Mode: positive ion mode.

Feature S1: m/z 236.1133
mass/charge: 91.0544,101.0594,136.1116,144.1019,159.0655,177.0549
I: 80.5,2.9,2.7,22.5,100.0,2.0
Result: Composition C9H18NO6+; not identified further. Observed at 101 s.
Peaks: m/z 91.0544 C7H7+ loss of C2H11NO6; m/z 159.0655 C7H11O4+ loss of C2H7NO2

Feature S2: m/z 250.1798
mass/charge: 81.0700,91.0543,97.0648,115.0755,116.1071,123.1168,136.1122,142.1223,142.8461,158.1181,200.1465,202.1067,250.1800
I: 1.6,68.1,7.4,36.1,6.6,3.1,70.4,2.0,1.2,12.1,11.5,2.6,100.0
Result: Composition C15H24NO2+; not identified further. Observed at 105 s.
Ranked candidates for C15H24NO2 [M]+: C[N+](C)(CCCCCC(=O)O)Cc1ccccc1 (in silico) 0.13; other 0.87
Peaks: m/z 91.0543 C7H7+ loss of C8H17NO2; m/z 97.0648 C6H9O+ loss of C9H15NO; m/z 115.0755 C6H11O2+ loss of C9H13N; m/z 116.1071 C6H14NO+ loss of C9H10O; m/z 123.1168 C9H15+ loss of C6H9NO2; m/z 136.1122 C9H14N+ loss of C6H10O2; m/z 158.1181 C8H16NO2+ loss of C7H8; m/z 250.1800 precursor

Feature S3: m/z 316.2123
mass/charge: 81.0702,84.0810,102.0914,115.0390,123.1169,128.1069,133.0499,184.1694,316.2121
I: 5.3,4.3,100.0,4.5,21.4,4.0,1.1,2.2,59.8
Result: C16H30NO5+; most likely C16H29NO5 as [M+H]+. No structure assigned. Likely class: Fatty Acyls. Observed at 103 s.
Ranked candidates for C16H29NO5 [M+H]+: COC(=O)CCC(=O)OCCN1C(C)(C)CC(O)CC1(C)C 0.11; CC1(C)CC(OC(=O)CCCC(=O)O)CC(C)(C)N1CCO (in silico) 0.03; COC(=O)CCC(=O)OC1CC(C)(C)N(CCO)C(C)(C)C1 (in silico) 0.03; other 0.83
Peaks: m/z 81.0702 C6H9+; m/z 84.0810 C5H10N+; m/z 102.0914 C5H12NO+; m/z 115.0390 C5H7O3+; m/z 123.1169 C9H15+ loss of C7H15NO5; m/z 316.2121 precursor

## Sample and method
Species: Cucumis melo
MS platform: Q Exactive
Preparation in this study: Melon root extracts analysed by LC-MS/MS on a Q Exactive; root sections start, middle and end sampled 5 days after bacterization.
Sample: material: root, start section; treatment: Pseudomonas 1606 plus Bacillus 3610; time: 5 days
Data set: bacterized roots
